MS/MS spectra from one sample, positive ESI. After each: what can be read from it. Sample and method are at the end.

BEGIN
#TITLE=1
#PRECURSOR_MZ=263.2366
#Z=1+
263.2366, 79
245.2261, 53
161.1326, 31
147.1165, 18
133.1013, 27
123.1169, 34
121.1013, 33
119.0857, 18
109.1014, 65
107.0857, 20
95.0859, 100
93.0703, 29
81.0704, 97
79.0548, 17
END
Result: Ion formula C18H31O+; adduct and structure open. (p = 1.00). It comes off at 7.6 min.
Peaks:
  79.0548 = C6H7+
  81.0704 = C6H9+
  93.0703 = C7H9+
  95.0859 = C7H11+
  107.0857 = C8H11+
  109.1014 = C8H13+
  119.0857 = C9H11+
  121.1013 = C9H13+
  123.1169 = C9H15+
  133.1013 = C10H13+
  147.1165 = C11H15+
  161.1326 = C12H17+
  245.2261 = C18H29+
  263.2366 = precursor

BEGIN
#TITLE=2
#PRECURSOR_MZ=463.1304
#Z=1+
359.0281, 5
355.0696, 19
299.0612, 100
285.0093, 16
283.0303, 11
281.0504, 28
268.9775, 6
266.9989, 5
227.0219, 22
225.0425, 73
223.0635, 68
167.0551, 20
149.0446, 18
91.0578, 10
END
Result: [M+H-2H2O]+ of C23H25F3N2O5S; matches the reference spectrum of CC1CN(c2ccc(OC(F)(F)F)cc2)CC(C)N1S(=O)(=O)c1cccc2c1CC(C(=O)O)C2. It comes off at 7.9 min.
Peaks:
  91.0578 = C4H11S+
  281.0504 = C16H11NO2S+•
  283.0303 = C15H9NO3S+•
  299.0612 = C16H13NO3S+•
  355.0696 = C19H10F3N2O2+

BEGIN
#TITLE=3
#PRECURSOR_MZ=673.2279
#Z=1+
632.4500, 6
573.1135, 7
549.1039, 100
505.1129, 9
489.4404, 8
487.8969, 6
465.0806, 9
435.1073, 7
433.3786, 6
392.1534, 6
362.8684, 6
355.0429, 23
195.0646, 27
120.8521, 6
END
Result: No annotation. It comes off at 8.6 min.

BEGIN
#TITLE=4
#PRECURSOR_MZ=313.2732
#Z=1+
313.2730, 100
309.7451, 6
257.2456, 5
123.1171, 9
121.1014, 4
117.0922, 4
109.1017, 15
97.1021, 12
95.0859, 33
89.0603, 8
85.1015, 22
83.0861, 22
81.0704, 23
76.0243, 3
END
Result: Ion formula C19H37O3+; adduct and structure open. Class: Glycerolipids. (p = 1.00). It comes off at 8.3 min.
Peaks:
  81.0704 = C6H9+
  83.0861 = C6H11+
  85.1015 = C6H13+
  95.0859 = C7H11+
  97.1021 = C7H13+
  109.1017 = C8H13+
  121.1014 = C9H13+
  123.1171 = C9H15+
  313.2730 = precursor

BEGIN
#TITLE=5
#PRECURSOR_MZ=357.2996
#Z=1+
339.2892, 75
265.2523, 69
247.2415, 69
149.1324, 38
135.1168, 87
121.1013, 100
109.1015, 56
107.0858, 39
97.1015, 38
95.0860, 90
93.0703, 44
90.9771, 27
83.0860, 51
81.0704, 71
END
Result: MG 18:1, C21H40O4, [M+H]+ (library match). It comes off at 8.4 min.
Peaks:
  81.0704 = C6H9+
  83.0860 = C6H11+
  93.0703 = C7H9+
  95.0860 = C7H11+
  97.1015 = C7H13+
  107.0858 = C8H11+
  109.1015 = C8H13+
  121.1013 = C9H13+
  135.1168 = C10H15+
  149.1324 = C11H17+
  247.2415 = C18H31+
  265.2523 = C18H33O+
  339.2892 = C21H39O3+

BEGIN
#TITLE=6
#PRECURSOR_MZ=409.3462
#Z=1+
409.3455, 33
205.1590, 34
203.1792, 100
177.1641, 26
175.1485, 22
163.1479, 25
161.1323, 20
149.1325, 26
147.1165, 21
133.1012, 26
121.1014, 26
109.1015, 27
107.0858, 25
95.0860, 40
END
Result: Ion formula C29H45O+; adduct and structure open. (p = 0.99). It comes off at 7.5 min.
Peaks:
  95.0860 = C7H11+
  107.0858 = C8H11+
  109.1015 = C8H13+
  121.1014 = C9H13+
  133.1012 = C10H13+
  147.1165 = C11H15+
  149.1325 = C11H17+
  161.1323 = C12H17+
  163.1479 = C12H19+
  175.1485 = C13H19+
  177.1641 = C13H21+
  203.1792 = C15H23+
  205.1590 = C14H21O+
  409.3455 = precursor

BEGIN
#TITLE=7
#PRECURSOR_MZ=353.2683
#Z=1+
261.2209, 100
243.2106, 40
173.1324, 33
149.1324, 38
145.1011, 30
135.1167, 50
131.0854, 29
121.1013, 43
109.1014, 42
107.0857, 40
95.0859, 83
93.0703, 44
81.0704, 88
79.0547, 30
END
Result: Lipid MG 18:3 (C21H36O4, [M+H]+); chains and positions are not fixed. (p = 0.93). It comes off at 6.9 min.
Peaks:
  79.0547 = C6H7+
  81.0704 = C6H9+
  93.0703 = C7H9+
  95.0859 = C7H11+
  107.0857 = C8H11+
  109.1014 = C8H13+
  121.1013 = C9H13+
  131.0854 = C10H11+
  135.1167 = C10H15+
  145.1011 = C11H13+
  149.1324 = C11H17+
  173.1324 = C13H17+
  243.2106 = C18H27+
  261.2209 = C18H29O+

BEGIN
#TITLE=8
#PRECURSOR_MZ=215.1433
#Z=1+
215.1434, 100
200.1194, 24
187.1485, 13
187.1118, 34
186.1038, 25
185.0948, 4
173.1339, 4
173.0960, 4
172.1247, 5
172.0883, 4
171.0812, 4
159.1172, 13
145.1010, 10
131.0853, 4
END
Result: Ion formula C15H19O+; adduct and structure open. (p = 1.00). It comes off at 8.5 min.
Peaks:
  131.0853 = C10H11+
  145.1010 = C11H13+
  159.1172 = C12H15+
  171.0812 = C12H11O+
  172.0883 = C12H12O+•
  172.1247 = C13H16+•
  173.0960 = C12H13O+
  186.1038 = C13H14O+•
  187.1118 = C13H15O+
  187.1485 = C14H19+
  200.1194 = C14H16O+•
  215.1434 = precursor

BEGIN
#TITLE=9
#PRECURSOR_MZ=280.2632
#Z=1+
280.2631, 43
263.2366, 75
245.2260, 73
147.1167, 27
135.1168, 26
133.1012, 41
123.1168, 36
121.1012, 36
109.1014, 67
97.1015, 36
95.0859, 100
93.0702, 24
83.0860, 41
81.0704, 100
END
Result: Ion formula C18H34NO+; adduct and structure open. (p = 0.99). It comes off at 7.5 min.
Peaks:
  81.0704 = C6H9+
  83.0860 = C6H11+
  93.0702 = C7H9+
  95.0859 = C7H11+
  97.1015 = C7H13+
  109.1014 = C8H13+
  121.1012 = C9H13+
  123.1168 = C9H15+
  133.1012 = C10H13+
  135.1168 = C10H15+
  147.1167 = C11H15+
  245.2260 = C18H29+
  263.2366 = C18H31O+
  280.2631 = precursor

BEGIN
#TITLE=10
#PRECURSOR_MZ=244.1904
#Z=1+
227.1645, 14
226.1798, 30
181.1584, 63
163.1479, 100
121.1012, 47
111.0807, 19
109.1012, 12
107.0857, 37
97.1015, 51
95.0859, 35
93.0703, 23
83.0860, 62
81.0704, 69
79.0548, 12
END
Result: Ion formula C13H26NO3+; adduct and structure open. (p = 1.00). It comes off at 9.2 min.
Peaks:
  79.0548 = C6H7+
  81.0704 = C6H9+
  83.0860 = C6H11+
  93.0703 = C7H9+
  95.0859 = C7H11+
  97.1015 = C7H13+
  107.0857 = C8H11+
  109.1012 = C8H13+
  111.0807 = C7H11O+
  121.1012 = C9H13+
  163.1479 = C12H19+
  181.1584 = C12H21O+
  226.1798 = C13H24NO2+
  227.1645 = C13H23O3+

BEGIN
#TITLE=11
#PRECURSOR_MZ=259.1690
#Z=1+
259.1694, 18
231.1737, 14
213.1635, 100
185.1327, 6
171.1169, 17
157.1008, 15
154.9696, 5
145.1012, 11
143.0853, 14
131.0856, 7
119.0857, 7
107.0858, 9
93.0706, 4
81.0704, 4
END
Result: Ion formula C17H23O2+; adduct and structure open. (p = 0.99). It comes off at 8.3 min.
Peaks:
  81.0704 = C6H9+
  107.0858 = C8H11+
  119.0857 = C9H11+
  131.0856 = C10H11+
  143.0853 = C11H11+
  145.1012 = C11H13+
  157.1008 = C12H13+
  171.1169 = C13H15+
  185.1327 = C14H17+
  213.1635 = C16H21+
  231.1737 = C16H23O+
  259.1694 = precursor

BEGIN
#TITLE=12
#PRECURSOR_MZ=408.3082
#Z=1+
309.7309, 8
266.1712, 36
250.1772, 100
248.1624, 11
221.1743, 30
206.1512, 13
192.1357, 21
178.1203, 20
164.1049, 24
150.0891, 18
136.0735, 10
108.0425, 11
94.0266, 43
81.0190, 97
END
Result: Unassigned. It comes off at 9.0 min.

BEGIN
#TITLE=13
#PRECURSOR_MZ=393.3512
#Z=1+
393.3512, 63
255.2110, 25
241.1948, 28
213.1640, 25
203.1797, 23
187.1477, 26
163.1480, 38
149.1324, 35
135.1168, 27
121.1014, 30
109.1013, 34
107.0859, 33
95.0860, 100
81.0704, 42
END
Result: Ion formula probably C29H45+. (p = 0.86). It comes off at 8.4 min.
Peaks:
  81.0704 = C6H9+
  95.0860 = C7H11+
  107.0859 = C8H11+
  109.1013 = C8H13+
  121.1014 = C9H13+
  135.1168 = C10H15+
  149.1324 = C11H17+
  163.1480 = C12H19+
  187.1477 = C14H19+
  203.1797 = C15H23+
  213.1640 = C16H21+
  241.1948 = C18H25+
  255.2110 = C19H27+
  393.3512 = precursor

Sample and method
Sample origin: Stachytarpheta cayennensis
Instrument: Q Exactive
Material: plant
Latitude and longitude as deposited: 21.62 N, 158.01 W
Extract: methanol-water (4:1)
Method: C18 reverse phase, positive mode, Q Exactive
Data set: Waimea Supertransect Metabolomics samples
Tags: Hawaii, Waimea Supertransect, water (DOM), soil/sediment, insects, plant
